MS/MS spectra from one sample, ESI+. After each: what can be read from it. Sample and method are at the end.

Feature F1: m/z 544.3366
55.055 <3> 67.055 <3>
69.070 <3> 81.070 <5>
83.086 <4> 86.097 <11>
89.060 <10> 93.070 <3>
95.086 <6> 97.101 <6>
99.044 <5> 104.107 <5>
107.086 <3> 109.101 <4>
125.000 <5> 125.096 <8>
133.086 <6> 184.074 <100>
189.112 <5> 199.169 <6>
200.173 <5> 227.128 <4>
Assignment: Fragments are those of a lysophosphatidylcholine. Mass fits LPC 20:4, C28H50NO7P, as [M+H]+. It comes off at 5.0 min.
Fragment ions: 81.070 C6H9+; 83.086 C6H11+; 86.097 C5H12N+; 95.086 C7H11+; 97.101 C7H13+; 99.044 C5H7O2+; 104.107 C5H14NO+; 109.101 C8H13+; 125.000 C2H6O4P+; 184.074 C5H15NO4P+; 189.112 C9H17O4+; 199.169 C12H23O2+

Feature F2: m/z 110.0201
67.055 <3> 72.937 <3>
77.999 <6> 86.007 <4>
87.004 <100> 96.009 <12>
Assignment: Not annotated. It comes off at 5.2 min.

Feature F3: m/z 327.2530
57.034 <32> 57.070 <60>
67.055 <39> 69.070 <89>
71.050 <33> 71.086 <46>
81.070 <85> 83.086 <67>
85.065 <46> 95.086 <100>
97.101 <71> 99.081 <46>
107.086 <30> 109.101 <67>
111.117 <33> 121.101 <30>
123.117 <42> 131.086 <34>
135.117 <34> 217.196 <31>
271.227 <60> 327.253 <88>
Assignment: Ion formula C19H35O4+; adduct and structure open. It comes off at 5.0 min.
Fragment ions: 57.034 C3H5O+; 57.070 C4H9+; 67.055 C5H7+; 69.070 C5H9+; 71.050 C4H7O+; 71.086 C5H11+; 81.070 C6H9+; 83.086 C6H11+; 85.065 C5H9O+; 95.086 C7H11+; 97.101 C7H13+; 99.081 C6H11O+; 107.086 C8H11+; 109.101 C8H13+; 111.117 C8H15+; 123.117 C9H15+; 131.086 C10H11+ (C9H24O4 lost); 135.117 C10H15+ (C9H20O4 lost); 217.196 C16H25+ (C3H10O4 lost); 271.227 C16H31O3+ (C3H4O lost); 327.253 C19H35O4+ precursor

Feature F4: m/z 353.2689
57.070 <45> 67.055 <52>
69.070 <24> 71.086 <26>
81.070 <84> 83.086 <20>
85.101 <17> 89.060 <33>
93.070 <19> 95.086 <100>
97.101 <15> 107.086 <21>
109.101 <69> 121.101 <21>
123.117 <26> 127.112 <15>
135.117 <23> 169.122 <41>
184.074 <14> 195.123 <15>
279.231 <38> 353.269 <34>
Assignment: C21H37O4+; most likely C21H36O4 as [M+H]+. No structure assigned. It comes off at 5.2 min.
Fragment ions: 57.070 C4H9+; 67.055 C5H7+; 69.070 C5H9+; 71.086 C5H11+; 81.070 C6H9+; 83.086 C6H11+; 85.101 C6H13+; 93.070 C7H9+; 95.086 C7H11+; 97.101 C7H13+; 107.086 C8H11+; 109.101 C8H13+; 123.117 C9H15+; 127.112 C8H15O+; 135.117 C10H15+; 169.122 C10H17O2+ (C11H20O2 lost); 184.074 C9H12O4+•; 279.231 C18H31O2+ (C3H6O2 lost); 353.269 C21H37O4+ precursor

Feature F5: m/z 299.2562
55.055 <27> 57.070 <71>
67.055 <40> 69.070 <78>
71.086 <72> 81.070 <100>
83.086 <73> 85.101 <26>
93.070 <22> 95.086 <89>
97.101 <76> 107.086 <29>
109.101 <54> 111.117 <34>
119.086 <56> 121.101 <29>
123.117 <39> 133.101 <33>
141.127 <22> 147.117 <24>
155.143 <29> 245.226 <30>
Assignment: Ion formula C18H35O3+; adduct and structure open. It comes off at 5.0 min.
Fragment ions: 55.055 C4H7+; 57.070 C4H9+; 67.055 C5H7+; 69.070 C5H9+; 71.086 C5H11+; 81.070 C6H9+; 83.086 C6H11+; 85.101 C6H13+; 93.070 C7H9+; 95.086 C7H11+; 97.101 C7H13+; 107.086 C8H11+ (C10H24O3 lost); 109.101 C8H13+ (C10H22O3 lost); 111.117 C8H15+ (C10H20O3 lost); 119.086 C9H11+ (C9H24O3 lost); 123.117 C9H15+ (C9H20O3 lost); 133.101 C10H13+ (C8H22O3 lost); 141.127 C9H17O+ (C9H18O2 lost); 147.117 C11H15+ (C7H20O3 lost); 155.143 C10H19O+ (C8H16O2 lost); 245.226 C18H29+ (3 H2O lost)

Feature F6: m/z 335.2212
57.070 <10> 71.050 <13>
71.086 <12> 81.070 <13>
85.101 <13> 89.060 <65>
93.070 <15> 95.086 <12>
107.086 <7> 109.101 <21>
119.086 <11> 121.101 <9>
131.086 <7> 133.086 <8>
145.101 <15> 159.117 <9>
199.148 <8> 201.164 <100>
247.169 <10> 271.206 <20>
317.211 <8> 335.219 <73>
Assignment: C20H31O4+; most likely C20H30O4 as [M+H]+. No structure assigned. It comes off at 5.1 min.
Fragment ions: 57.070 C4H9+; 71.050 C4H7O+; 71.086 C5H11+; 81.070 C6H9+; 85.101 C6H13+; 93.070 C7H9+; 95.086 C7H11+; 107.086 C8H11+; 109.101 C8H13+; 119.086 C9H11+; 131.086 C10H11+; 145.101 C11H13+ (C9H18O4 lost); 159.117 C12H15+ (C8H16O4 lost); 199.148 C15H19+ (C5H12O4 lost); 201.164 C15H21+ (C5H10O4 lost); 247.169 C16H23O2+ (C4H8O2 lost); 271.206 C19H27O+ (CH2O2 + H2O lost); 317.211 C20H29O3+ (H2O lost); 335.219 C20H31O4+ precursor
Possible structures for C20H30O4 [M+H]+ (probability): CC(C)C1(O)C=C2C(=O)CC3C(C)(C(=O)O)CCCC3(C)C2CC1: 0.08; CC1(C(=O)O)CCCC2(C)C3CC4OC(C)(C)C4(O)C=C3CCC12: 0.04; not listed: 0.88

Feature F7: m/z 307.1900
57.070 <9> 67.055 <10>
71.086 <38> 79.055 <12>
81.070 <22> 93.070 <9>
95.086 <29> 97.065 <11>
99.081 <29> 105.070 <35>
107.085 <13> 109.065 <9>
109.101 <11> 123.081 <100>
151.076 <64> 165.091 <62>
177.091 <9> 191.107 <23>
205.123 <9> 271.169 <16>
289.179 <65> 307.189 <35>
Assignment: Ion formula C18H27O4+; adduct and structure open. It comes off at 5.0 min.
Fragment ions: 57.070 C4H9+; 67.055 C5H7+; 71.086 C5H11+; 79.055 C6H7+; 81.070 C6H9+; 93.070 C7H9+; 95.086 C7H11+; 97.065 C6H9O+; 99.081 C6H11O+; 105.070 C8H9+; 107.085 C8H11+; 109.065 C7H9O+ (C11H18O3 lost); 109.101 C8H13+ (C10H14O4 lost); 123.081 C8H11O+ (C10H16O3 lost); 151.076 C9H11O2+ (C9H16O2 lost); 165.091 C10H13O2+ (C8H14O2 lost); 177.091 C11H13O2+ (C7H14O2 lost); 191.107 C12H15O2+ (C6H12O2 lost); 205.123 C13H17O2+ (C5H10O2 lost); 271.169 C18H23O2+ (2 H2O lost); 289.179 C18H25O3+ (H2O lost); 307.189 C18H27O4+ precursor

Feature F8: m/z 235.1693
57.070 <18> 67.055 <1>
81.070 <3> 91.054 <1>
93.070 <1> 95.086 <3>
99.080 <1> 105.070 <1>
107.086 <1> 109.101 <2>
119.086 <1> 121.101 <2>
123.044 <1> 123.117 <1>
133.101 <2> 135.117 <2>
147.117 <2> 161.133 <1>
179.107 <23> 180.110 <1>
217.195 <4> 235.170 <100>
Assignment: C15H23O2+; most likely C15H22O2 as [M+H]+. No structure assigned. It comes off at 5.2 min.
Fragment ions: 57.070 C4H9+ (C11H14O2 lost); 67.055 C5H7+ (C10H16O2 lost); 81.070 C6H9+ (C9H14O2 lost); 91.054 C7H7+ (C8H16O2 lost); 93.070 C7H9+ (C8H14O2 lost); 95.086 C7H11+ (C8H12O2 lost); 105.070 C8H9+ (C7H14O2 lost); 107.086 C8H11+ (C7H12O2 lost); 109.101 C8H13+ (C7H10O2 lost); 119.086 C9H11+ (C6H12O2 lost); 123.044 C7H7O2+ (C8H16 lost); 123.117 C9H15+ (C6H8O2 lost); 133.101 C10H13+ (C5H10O2 lost); 135.117 C10H15+ (C5H8O2 lost); 147.117 C11H15+ (C4H8O2 lost); 161.133 C12H17+ (C3H6O2 lost); 179.107 C11H15O2+ (C4H8 lost); 235.170 C15H23O2+ precursor
Possible structures for C15H22O2 [M+H]+ (probability): 3,5-Ditert-butyl-4-hydroxybenzaldehyde, CC(C)(C)c1cc(C=O)cc(C(C)(C)C)c1O: 0.19; 3,5-Di-tert-butylsalicylaldehyde, CC(C)(C)c1cc(C=O)c(O)c(C(C)(C)C)c1: 0.13; 3,5-Di-tert-butylbenzoic acid, CC(C)(C)c1cc(C(=O)O)cc(C(C)(C)C)c1: 0.04; not listed: 0.64

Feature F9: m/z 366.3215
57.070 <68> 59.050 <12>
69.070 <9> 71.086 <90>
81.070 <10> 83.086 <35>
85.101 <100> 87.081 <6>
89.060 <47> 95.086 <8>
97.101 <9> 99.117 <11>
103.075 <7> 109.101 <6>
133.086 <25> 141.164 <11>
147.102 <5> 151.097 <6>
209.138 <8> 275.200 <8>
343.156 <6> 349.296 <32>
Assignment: C19H44NO5+; most likely C19H40O5 as [M+NH4]+. No structure assigned. Class: Organooxygen compounds. It comes off at 5.2 min.
Fragment ions: 57.070 C4H9+; 59.050 C3H7O+; 69.070 C5H9+; 71.086 C5H11+; 81.070 C6H9+; 83.086 C6H11+; 85.101 C6H13+; 87.081 C5H11O+; 95.086 C7H11+; 97.101 C7H13+; 99.117 C7H15+; 103.075 C5H11O2+; 109.101 C8H13+; 141.164 C10H21+; 147.102 C7H15O3+; 151.097 C6H15O4+; 209.138 C9H21O5+ (C10H23N lost); 349.296 C19H41O5+ (NH3 lost)

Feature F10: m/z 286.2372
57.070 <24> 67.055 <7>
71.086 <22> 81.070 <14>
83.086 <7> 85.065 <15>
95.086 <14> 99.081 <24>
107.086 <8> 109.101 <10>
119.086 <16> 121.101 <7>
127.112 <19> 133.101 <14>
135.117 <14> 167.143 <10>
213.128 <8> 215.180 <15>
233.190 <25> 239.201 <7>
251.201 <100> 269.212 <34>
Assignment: Ion formula C16H32NO3+; adduct and structure open. It comes off at 5.1 min.
Fragment ions: 57.070 C4H9+; 67.055 C5H7+; 71.086 C5H11+; 81.070 C6H9+; 83.086 C6H11+; 85.065 C5H9O+; 95.086 C7H11+ (C9H21NO3 lost); 99.081 C6H11O+ (C10H21NO2 lost); 107.086 C8H11+ (C8H21NO3 lost); 109.101 C8H13+ (C8H19NO3 lost); 119.086 C9H11+ (C7H21NO3 lost); 127.112 C8H15O+ (C8H17NO2 lost); 133.101 C10H13+ (C6H19NO3 lost); 135.117 C10H15+ (C6H17NO3 lost); 167.143 C11H19O+ (C5H13NO2 lost); 215.180 C16H23+ (H9NO3 lost); 233.190 C16H25O+ (2 H2O + NH3 lost); 239.201 C15H27O2+ (CH5NO lost); 251.201 C16H27O2+ (H2O + NH3 lost); 269.212 C16H29O3+ (NH3 lost)

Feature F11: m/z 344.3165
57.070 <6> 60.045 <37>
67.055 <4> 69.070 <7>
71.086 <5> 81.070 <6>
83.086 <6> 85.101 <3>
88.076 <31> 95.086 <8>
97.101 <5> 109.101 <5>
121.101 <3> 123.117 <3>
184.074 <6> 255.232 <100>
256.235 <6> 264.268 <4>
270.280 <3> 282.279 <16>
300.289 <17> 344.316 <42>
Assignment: C20H42NO3+; most likely C20H41NO3 as [M+H]+. No structure assigned. It comes off at 5.2 min.
Fragment ions: 57.070 C4H9+; 60.045 C2H6NO+; 69.070 C5H9+; 71.086 C5H11+; 81.070 C6H9+; 83.086 C6H11+; 88.076 C4H10NO+; 95.086 C7H11+; 97.101 C7H13+; 109.101 C8H13+; 255.232 C16H31O2+ (C4H11NO lost); 264.268 C18H34N+ (C2H8O3 lost); 282.279 C18H36NO+ (C2H6O2 lost); 300.289 C18H38NO2+ (C2H4O lost); 344.316 C20H42NO3+ precursor

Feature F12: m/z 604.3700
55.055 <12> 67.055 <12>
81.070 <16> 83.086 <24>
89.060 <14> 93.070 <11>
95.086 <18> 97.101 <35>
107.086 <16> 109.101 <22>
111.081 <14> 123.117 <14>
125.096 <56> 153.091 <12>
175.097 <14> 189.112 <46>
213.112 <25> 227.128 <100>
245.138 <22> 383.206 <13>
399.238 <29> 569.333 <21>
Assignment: C30H54NO11+; most likely C30H50O11 as [M+NH4]+. No structure assigned. Class: Glycerolipids. It comes off at 5.0 min.
Fragment ions: 55.055 C4H7+; 67.055 C5H7+; 81.070 C6H9+; 83.086 C6H11+; 89.060 C4H9O2+; 93.070 C7H9+; 95.086 C7H11+; 97.101 C7H13+; 107.086 C8H11+; 109.101 C8H13+; 111.081 C7H11O+; 123.117 C9H15+; 153.091 C9H13O2+; 175.097 C8H15O4+; 189.112 C9H17O4+; 213.112 C11H17O4+; 227.128 C12H19O4+; 245.138 C12H21O5+; 383.206 C20H31O7+; 399.238 C21H35O7+; 569.333 C30H49O10+ (H2O + NH3 lost)

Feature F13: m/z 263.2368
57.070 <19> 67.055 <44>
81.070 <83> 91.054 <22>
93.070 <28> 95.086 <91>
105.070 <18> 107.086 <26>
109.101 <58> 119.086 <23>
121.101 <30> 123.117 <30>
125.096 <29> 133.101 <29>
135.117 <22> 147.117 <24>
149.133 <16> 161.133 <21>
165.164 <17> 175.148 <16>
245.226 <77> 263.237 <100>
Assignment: Ion formula C18H31O+; adduct and structure open. Class: Fatty Acyls. It comes off at 5.0 min.
Fragment ions: 57.070 C4H9+; 67.055 C5H7+ (C13H24O lost); 81.070 C6H9+ (C12H22O lost); 91.054 C7H7+ (C11H24O lost); 93.070 C7H9+ (C11H22O lost); 95.086 C7H11+ (C11H20O lost); 105.070 C8H9+ (C10H22O lost); 107.086 C8H11+ (C10H20O lost); 109.101 C8H13+ (C10H18O lost); 119.086 C9H11+ (C9H20O lost); 123.117 C9H15+ (C9H16O lost); 133.101 C10H13+ (C8H18O lost); 135.117 C10H15+ (C8H16O lost); 147.117 C11H15+ (C7H16O lost); 149.133 C11H17+ (C7H14O lost); 161.133 C12H17+ (C6H14O lost); 165.164 C12H21+ (C6H10O lost); 175.148 C13H19+ (C5H12O lost); 245.226 C18H29+ (H2O lost); 263.237 C18H31O+ precursor

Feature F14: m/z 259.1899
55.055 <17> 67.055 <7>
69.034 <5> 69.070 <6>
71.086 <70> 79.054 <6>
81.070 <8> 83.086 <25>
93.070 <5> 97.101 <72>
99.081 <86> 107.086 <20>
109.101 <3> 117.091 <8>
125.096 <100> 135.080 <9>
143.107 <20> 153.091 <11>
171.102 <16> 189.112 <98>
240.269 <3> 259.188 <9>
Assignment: C14H27O4+; most likely C14H26O4 as [M+H]+. No structure assigned. Class: Fatty Acyls. It comes off at 5.0 min.
Fragment ions: 55.055 C4H7+; 67.055 C5H7+ (C9H20O4 lost); 69.034 C4H5O+ (C10H22O3 lost); 69.070 C5H9+ (C9H18O4 lost); 71.086 C5H11+ (C9H16O4 lost); 79.054 C6H7+ (C8H20O4 lost); 81.070 C6H9+ (C8H18O4 lost); 83.086 C6H11+ (C8H16O4 lost); 93.070 C7H9+ (C7H18O4 lost); 97.101 C7H13+ (C7H14O4 lost); 99.081 C6H11O+ (C8H16O3 lost); 107.086 C8H11+ (C6H16O4 lost); 117.091 C6H13O2+ (C8H14O2 lost); 135.080 C9H11O+ (C5H16O3 lost); 143.107 C8H15O2+ (C6H12O2 lost); 171.102 C9H15O3+ (C5H12O lost); 189.112 C9H17O4+ (C5H10 lost); 259.188 C14H27O4+ precursor
Possible structures for C14H26O4 [M+H]+ (probability): 9-(3-methylbutoxy)-9-oxononanoic acid, CC(C)CCOC(=O)CCCCCCCC(=O)O: 0.34; 9-oxo-9-pentoxynonanoic acid, CCCCCOC(=O)CCCCCCCC(=O)O: 0.14; 8-hexanoyloxyoctanoic acid, CCCCCC(=O)OCCCCCCCC(=O)O (in silico): 0.04; not listed: 0.48

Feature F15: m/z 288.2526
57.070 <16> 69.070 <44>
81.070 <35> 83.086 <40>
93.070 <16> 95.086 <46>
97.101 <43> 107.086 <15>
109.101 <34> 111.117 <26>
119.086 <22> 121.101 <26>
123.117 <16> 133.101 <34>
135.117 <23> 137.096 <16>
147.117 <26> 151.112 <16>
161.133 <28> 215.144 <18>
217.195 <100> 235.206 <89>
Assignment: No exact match. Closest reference: Nephrosteranic acid, CCCCCCCCCCCC1OC(=O)C(C)C1C(=O)O ([M+NH4]+ 316.2482), shifted by -27.9949 (-CO). That gives C16H30O3 ([M+NH4]+). The scaffold is a hypothesis. It comes off at 5.0 min.
Fragment ions: 57.070 C4H9+; 69.070 C5H9+; 81.070 C6H9+; 83.086 C6H11+; 93.070 C7H9+ (C9H25NO3 lost); 95.086 C7H11+ (C9H23NO3 lost); 97.101 C7H13+ (C9H21NO3 lost); 107.086 C8H11+ (C8H23NO3 lost); 109.101 C8H13+ (C8H21NO3 lost); 119.086 C9H11+ (C7H23NO3 lost); 123.117 C9H15+ (C7H19NO3 lost); 133.101 C10H13+ (C6H21NO3 lost); 135.117 C10H15+ (C6H19NO3 lost); 137.096 C9H13O+ (C7H21NO2 lost); 147.117 C11H15+ (C5H19NO3 lost); 151.112 C10H15O+ (C6H19NO2 lost); 217.195 C16H25+ (H9NO3 lost); 235.206 C16H27O+ (2 H2O + NH3 lost)

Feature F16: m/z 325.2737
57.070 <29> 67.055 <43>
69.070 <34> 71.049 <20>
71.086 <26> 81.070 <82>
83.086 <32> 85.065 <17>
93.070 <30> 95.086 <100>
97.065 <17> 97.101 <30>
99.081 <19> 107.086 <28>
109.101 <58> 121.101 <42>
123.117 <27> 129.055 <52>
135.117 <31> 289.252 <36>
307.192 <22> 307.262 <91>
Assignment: Ion formula C20H37O3+; adduct and structure open. It comes off at 5.2 min.
Fragment ions: 57.070 C4H9+; 67.055 C5H7+; 69.070 C5H9+; 71.049 C4H7O+; 71.086 C5H11+; 81.070 C6H9+; 83.086 C6H11+; 85.065 C5H9O+; 93.070 C7H9+; 95.086 C7H11+; 97.065 C6H9O+; 97.101 C7H13+; 99.081 C6H11O+; 107.086 C8H11+; 109.101 C8H13+; 123.117 C9H15+; 129.055 C6H9O3+ (C14H28 lost); 135.117 C10H15+ (C10H22O3 lost); 289.252 C20H33O+ (2 H2O lost); 307.262 C20H35O2+ (H2O lost)

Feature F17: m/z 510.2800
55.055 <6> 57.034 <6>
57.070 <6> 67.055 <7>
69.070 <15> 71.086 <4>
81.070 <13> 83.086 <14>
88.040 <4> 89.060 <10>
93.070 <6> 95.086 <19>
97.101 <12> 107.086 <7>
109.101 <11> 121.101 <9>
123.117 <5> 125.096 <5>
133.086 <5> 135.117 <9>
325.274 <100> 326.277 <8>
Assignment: Ion formula C23H45NO9P+; adduct and structure open. Class: Glycerophospholipids. It comes off at 5.0 min.
Fragment ions: 55.055 C4H7+; 57.034 C3H5O+; 57.070 C4H9+; 67.055 C5H7+; 69.070 C5H9+; 71.086 C5H11+; 81.070 C6H9+; 83.086 C6H11+; 88.040 C3H6NO2+; 89.060 C4H9O2+; 93.070 C7H9+; 95.086 C7H11+; 97.101 C7H13+; 107.086 C8H11+; 109.101 C8H13+; 123.117 C9H15+; 133.086 C6H13O3+; 135.117 C10H15+; 325.274 C20H37O3+ (C3H8NO6P lost)

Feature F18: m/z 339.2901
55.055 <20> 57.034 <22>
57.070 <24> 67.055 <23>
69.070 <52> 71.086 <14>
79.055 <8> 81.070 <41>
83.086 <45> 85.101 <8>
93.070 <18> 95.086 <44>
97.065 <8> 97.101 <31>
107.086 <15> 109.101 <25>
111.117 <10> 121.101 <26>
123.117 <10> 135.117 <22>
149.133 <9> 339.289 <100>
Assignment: Ion formula C21H39O3+; adduct and structure open. Class: Glycerolipids. May be an in-source fragment. It comes off at 5.1 min.
Fragment ions: 55.055 C4H7+; 57.034 C3H5O+; 57.070 C4H9+; 67.055 C5H7+; 69.070 C5H9+; 71.086 C5H11+; 79.055 C6H7+; 81.070 C6H9+; 83.086 C6H11+; 85.101 C6H13+; 93.070 C7H9+; 95.086 C7H11+; 97.065 C6H9O+; 97.101 C7H13+; 107.086 C8H11+; 109.101 C8H13+; 111.117 C8H15+; 123.117 C9H15+; 135.117 C10H15+; 149.133 C11H17+ (C10H22O3 lost); 339.289 C21H39O3+ precursor

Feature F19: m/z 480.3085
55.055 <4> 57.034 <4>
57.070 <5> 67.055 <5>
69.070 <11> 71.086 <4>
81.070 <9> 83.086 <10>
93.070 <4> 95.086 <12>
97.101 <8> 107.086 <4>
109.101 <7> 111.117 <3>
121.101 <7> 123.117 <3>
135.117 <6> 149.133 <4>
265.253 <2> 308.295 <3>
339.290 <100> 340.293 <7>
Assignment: LPE 18:1, C23H46NO7P, [M+H]+; lysophosphatidylethanolamine by its class-specific fragments. It comes off at 5.2 min.
Fragment ions: 57.034 C3H5O+; 57.070 C4H9+; 67.055 C5H7+; 69.070 C5H9+; 81.070 C6H9+; 83.086 C6H11+; 95.086 C7H11+; 97.101 C7H13+; 109.101 C8H13+; 135.117 C10H15+; 339.290 C21H39O3+ (C2H8NO4P lost)

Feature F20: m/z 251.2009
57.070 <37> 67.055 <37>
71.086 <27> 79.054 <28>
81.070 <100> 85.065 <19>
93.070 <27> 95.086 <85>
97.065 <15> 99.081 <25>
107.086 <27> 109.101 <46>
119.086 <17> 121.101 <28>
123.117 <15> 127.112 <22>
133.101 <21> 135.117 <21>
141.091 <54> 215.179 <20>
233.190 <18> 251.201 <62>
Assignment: Ion formula C16H27O2+; adduct and structure open. It comes off at 5.1 min.
Fragment ions: 57.070 C4H9+ (C12H18O2 lost); 67.055 C5H7+ (C11H20O2 lost); 71.086 C5H11+ (C11H16O2 lost); 79.054 C6H7+ (C10H20O2 lost); 81.070 C6H9+ (C10H18O2 lost); 85.065 C5H9O+ (C11H18O lost); 93.070 C7H9+ (C9H18O2 lost); 95.086 C7H11+ (C9H16O2 lost); 97.065 C6H9O+ (C10H18O lost); 99.081 C6H11O+ (C10H16O lost); 107.086 C8H11+ (C8H16O2 lost); 109.101 C8H13+ (C8H14O2 lost); 119.086 C9H11+ (C7H16O2 lost); 123.117 C9H15+ (C7H12O2 lost); 127.112 C8H15O+ (C8H12O lost); 133.101 C10H13+ (C6H14O2 lost); 135.117 C10H15+ (C6H12O2 lost); 141.091 C8H13O2+ (C8H14 lost); 215.179 C16H23+ (2 H2O lost); 233.190 C16H25O+ (H2O lost); 251.201 C16H27O2+ precursor

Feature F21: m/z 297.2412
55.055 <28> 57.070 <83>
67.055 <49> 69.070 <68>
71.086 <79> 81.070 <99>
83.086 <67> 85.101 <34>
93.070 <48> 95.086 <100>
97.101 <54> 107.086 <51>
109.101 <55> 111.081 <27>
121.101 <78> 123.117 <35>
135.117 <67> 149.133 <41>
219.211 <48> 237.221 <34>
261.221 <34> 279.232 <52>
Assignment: Ion formula C18H33O3+; adduct and structure open. It comes off at 5.1 min.
Fragment ions: 55.055 C4H7+; 57.070 C4H9+; 67.055 C5H7+; 69.070 C5H9+; 71.086 C5H11+; 81.070 C6H9+; 83.086 C6H11+; 85.101 C6H13+; 93.070 C7H9+; 95.086 C7H11+; 97.101 C7H13+; 107.086 C8H11+ (C10H22O3 lost); 109.101 C8H13+ (C10H20O3 lost); 111.081 C7H11O+ (C11H22O2 lost); 123.117 C9H15+ (C9H18O3 lost); 135.117 C10H15+ (C8H18O3 lost); 149.133 C11H17+ (C7H16O3 lost); 219.211 C16H27+ (C2H6O3 lost); 237.221 C16H29O+ (C2H4O2 lost); 261.221 C18H29O+ (2 H2O lost); 279.232 C18H31O2+ (H2O lost)

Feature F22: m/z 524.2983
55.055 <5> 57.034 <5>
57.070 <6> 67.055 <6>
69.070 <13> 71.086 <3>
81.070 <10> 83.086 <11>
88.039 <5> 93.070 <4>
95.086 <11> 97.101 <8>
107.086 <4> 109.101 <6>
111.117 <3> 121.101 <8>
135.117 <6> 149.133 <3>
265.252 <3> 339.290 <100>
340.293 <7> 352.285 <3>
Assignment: Ion formula C24H47NO9P+; adduct and structure open. Class: Glycerophospholipids. It comes off at 5.1 min.
Fragment ions: 55.055 C4H7+; 57.034 C3H5O+; 57.070 C4H9+; 67.055 C5H7+; 69.070 C5H9+; 81.070 C6H9+; 83.086 C6H11+; 88.039 C3H6NO2+; 93.070 C7H9+; 95.086 C7H11+; 97.101 C7H13+; 109.101 C8H13+; 135.117 C10H15+; 339.290 C21H39O3+ (C3H8NO6P lost)

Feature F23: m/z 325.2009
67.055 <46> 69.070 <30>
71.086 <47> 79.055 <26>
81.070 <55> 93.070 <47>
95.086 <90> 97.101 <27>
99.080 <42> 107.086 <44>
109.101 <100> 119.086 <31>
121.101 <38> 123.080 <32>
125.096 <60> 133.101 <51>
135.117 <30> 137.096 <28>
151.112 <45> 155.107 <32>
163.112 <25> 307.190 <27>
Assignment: Best ion formula, uncertain: C18H29O5+. It comes off at 5.0 min.
Fragment ions: 67.055 C5H7+; 69.070 C5H9+; 71.086 C5H11+; 79.055 C6H7+; 81.070 C6H9+; 93.070 C7H9+; 95.086 C7H11+; 97.101 C7H13+; 99.080 C6H11O+; 107.086 C8H11+; 109.101 C8H13+; 119.086 C9H11+; 123.080 C8H11O+; 133.101 C10H13+ (C8H16O5 lost); 135.117 C10H15+ (C8H14O5 lost); 137.096 C9H13O+ (C9H16O4 lost); 151.112 C10H15O+ (C8H14O4 lost); 155.107 C9H15O2+ (C9H14O3 lost); 163.112 C11H15O+ (C7H14O4 lost); 307.190 C18H27O4+ (H2O lost)

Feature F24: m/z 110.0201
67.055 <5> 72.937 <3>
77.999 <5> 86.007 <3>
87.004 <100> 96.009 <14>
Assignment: Unknown. It comes off at 5.1 min.

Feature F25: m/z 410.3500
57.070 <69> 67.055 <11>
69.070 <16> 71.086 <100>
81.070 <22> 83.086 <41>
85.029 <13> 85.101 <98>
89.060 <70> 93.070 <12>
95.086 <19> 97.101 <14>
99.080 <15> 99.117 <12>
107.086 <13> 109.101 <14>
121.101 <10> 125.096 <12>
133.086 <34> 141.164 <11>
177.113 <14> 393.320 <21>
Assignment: C21H48NO6+; most likely C21H44O6 as [M+NH4]+. No structure assigned. Class: Organooxygen compounds. It comes off at 5.2 min.
Fragment ions: 57.070 C4H9+; 67.055 C5H7+; 69.070 C5H9+; 71.086 C5H11+; 81.070 C6H9+; 83.086 C6H11+; 85.029 C4H5O2+; 85.101 C6H13+; 93.070 C7H9+; 95.086 C7H11+; 97.101 C7H13+; 99.080 C6H11O+; 99.117 C7H15+; 107.086 C8H11+; 109.101 C8H13+; 141.164 C10H21+; 393.320 C21H45O6+ (NH3 lost)

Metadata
Organism: Homo sapiens
Mass spectrometer: Q Exactive
Study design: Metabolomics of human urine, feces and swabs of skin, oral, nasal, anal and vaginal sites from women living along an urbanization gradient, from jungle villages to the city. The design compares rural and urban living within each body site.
Method: C18 positive ESI, Q Exactive
Clinical group: healthy
Material: oral cavity
Extract: ethanol-water (9:1)
Title: Amerindians UrbanizationGradient
